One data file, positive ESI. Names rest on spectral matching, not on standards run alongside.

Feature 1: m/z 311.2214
strong (>30%): 195.1365 293.2119 [C18H29O3+ (loss of H2O)]
medium (5-30%): 81.0713 83.0886 91.0541 [C7H7+] 95.0870 99.0812 [C6H11O+] 107.0861 [C8H11+] 121.1029 125.0955 [C8H13O+ (loss of C10H18O3)] 131.0859 [C10H11+ (loss of C8H20O4)] 139.1096 141.0931 147.1181 [C11H15+ (loss of C7H16O4)] 151.1105 155.1085 161.0992 169.1244 189.1097 207.1534 275.2018 [C18H27O2+ (loss of 2 H2O)] 277.2212 291.1967 292.2014 293.1802 294.2183 309.1945 311.2245 [C18H31O4+ (precursor)]
Interpretation: The ion is C18H31O4+. Retention 270 s.

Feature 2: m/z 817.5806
strong (>30%): 355.2625 [C24H35O2+] 373.2729 [C24H37O3+]
medium (5-30%): 213.1631 [C16H21+] 243.1730 245.1542 [C16H21O2+] 259.1707 [C17H23O2+] 273.1813 337.2542 [C24H33O+] 355.2169 356.2686 374.2774 391.2823 709.0305 782.5590 799.5756 [C48H79O9+ (loss of H2O)] 817.5834 [C48H81O10+ (precursor)]
weak (<5%): 210.8925 319.2465 322.2494 338.2519 357.2739 375.2773 391.1291 395.2229 [C25H31O4+] 719.2786 781.5410 800.5749 814.4118
Interpretation: Ion formula probably C48H81O10+. Retention 288 s.

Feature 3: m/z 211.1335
strong (>30%): 193.1220 [C12H17O2+ (loss of H2O)] 211.1328 [C12H19O3+ (precursor)]
medium (5-30%): 81.0356 83.0862 [C6H11+ (loss of C6H8O3)] 97.0673 132.0702 133.0669 138.9899 145.1068 147.1177 [C11H15+ (loss of CH2O2 + H2O)] 147.1896 149.0952 157.1023 [C12H13+ (loss of 3 H2O)] 165.1294 194.1290
weak (<5%): 83.0498 [C5H7O+ (loss of C7H12O2)] 107.0858 [C8H11+ (loss of C4H8O3)] 109.0990 111.0809 [C7H11O+ (loss of C5H8O2)] 129.0710 [C10H9+ (loss of C2H10O3)] 131.0894 133.1057 154.9580 176.1187 186.9722 193.1621 205.0219 205.9953
Interpretation: The ion is C12H19O3+. Retention 272 s.

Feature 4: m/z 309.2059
strong (>30%): 109.0655 [C7H9O+] 291.1976 [C18H27O3+ (loss of H2O)] 309.2079 [C18H29O4+ (precursor)]
medium (5-30%): 81.0350 81.0695 [C6H9+] 91.0564 95.0863 [C7H11+] 110.0685 113.0578 125.0959 [C8H13O+ (loss of C10H16O3)] 129.0743 135.0816 [C9H11O+ (loss of C9H18O3)] 135.1187 139.1142 143.0908 145.0994 159.1124 163.1098 177.1301 187.1092 195.1367 223.1367 241.1444 [C13H21O4+ (loss of C5H8)] 273.1851 [C18H25O2+ (loss of 2 H2O)] 275.1993 292.1949 293.2091 307.1880
Interpretation: The ion is C18H29O4+. Retention 266 s.

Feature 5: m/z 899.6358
strong (>30%): 414.3010 [C26H40NO3+] 432.3120 [C26H42NO4+] 450.3242 [C26H44NO5+]
medium (5-30%): 158.0849 171.1200 212.1292 [C11H18NO3+] 321.2644 [C17H37O5+] 339.2669 415.3051 433.3255 [C22H45N2O6+] 436.9342 441.3864 [C29H49N2O+] 451.3264 452.3233 [C22H46NO8+] 590.8013 599.3779 [C32H55O10+] 618.4119 640.8652 698.3201 767.4663 899.6270 [C52H87N2O10+ (precursor)]
weak (<5%): 175.1458 191.1445 [C13H19O+] 315.2290 [C16H31N2O4+] 423.2708 441.1275 797.4161 860.4287
Interpretation: The ion is C52H87N2O10+. Likely class: Steroids and steroid derivatives. Retention 293 s.

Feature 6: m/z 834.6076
strong (>30%): 355.2628 [C24H35O2+] 356.2663 373.2750 [C24H37O3+] 426.3221 [C24H44NO5+] 431.2771 [C26H39O5+]
medium (5-30%): 337.2509 357.2707 374.2789 391.2909 427.3295 432.2840 817.5823 [C48H81O10+ (loss of NH3)] 818.5817 [C47H80NO10+ (loss of CH4)]
weak (<5%): 175.1468 199.1468 210.1361 213.1640 241.1960 245.1578 247.1669 275.2005 338.2586 375.2784 449.2849 [C33H37O+] 800.5626 819.5753
Interpretation: The ion is C48H84NO10+. Retention 287 s.

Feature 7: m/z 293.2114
strong (>30%): 275.1996 [C18H27O2+ (loss of H2O)] 293.2107 [C18H29O3+ (precursor)]
medium (5-30%): 79.0564 85.0660 93.0709 [C7H9+] 95.0850 [C7H11+ (loss of C11H18O3)] 99.0810 [C6H11O+ (loss of C12H18O2)] 107.0862 [C8H11+ (loss of C10H18O3)] 109.0993 125.0976 133.0991 149.1335 [C11H17+ (loss of C7H12O3)] 151.1130 [C10H15O+ (loss of C8H14O2)] 159.1162 [C12H15+ (loss of C6H14O3)] 161.0951 177.1283 [C12H17O+ (loss of C6H12O2)] 223.1290 257.1914 [C18H25O+ (loss of 2 H2O)] 276.2044 277.2153
weak (<5%): 83.0525 83.0869 117.0710 [C9H9+ (loss of C9H20O3)] 135.1212 145.0995 147.0802 [C10H11O+ (loss of C8H18O2)] 163.1145 171.1033
Interpretation: The ion is C18H29O3+. Retention 298 s.

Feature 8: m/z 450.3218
strong (>30%): 414.3011 [C26H40NO3+ (loss of 2 H2O)]
medium (5-30%): 201.1635 [C15H21+] 339.2681 [C24H35O+ (loss of C2H9NO4)] 415.3026 432.3121 [C26H42NO4+ (loss of H2O)] 433.3129
weak (<5%): 76.0394 149.1311 158.0828 161.1317 [C12H17+] 227.1782 238.1393 252.1576 254.2034 321.2604 414.2437 416.3012 450.3253 [C26H44NO5+ (precursor)]
Interpretation: Putatively Glycoursodeoxycholic acid (C26H43NO5, [M+H]+): C12(C)CCC(O)CC1CC(O)C1C2CCC2(C)C(C(C)CCC(=O)NCC(=O)O)CCC12. Retention 293 s.

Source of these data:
Organism or sample type: Homo sapiens
Acquired on: maXis
Study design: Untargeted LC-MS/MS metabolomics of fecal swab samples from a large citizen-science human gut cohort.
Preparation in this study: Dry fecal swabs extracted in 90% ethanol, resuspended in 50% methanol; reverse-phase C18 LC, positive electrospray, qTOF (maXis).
Material: feces
Clinical group: unhealthy (not otherwise specified)
Extract: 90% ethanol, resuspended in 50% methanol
Dataset: AmericanGut3K dataset
Tags: Fecal
Accession: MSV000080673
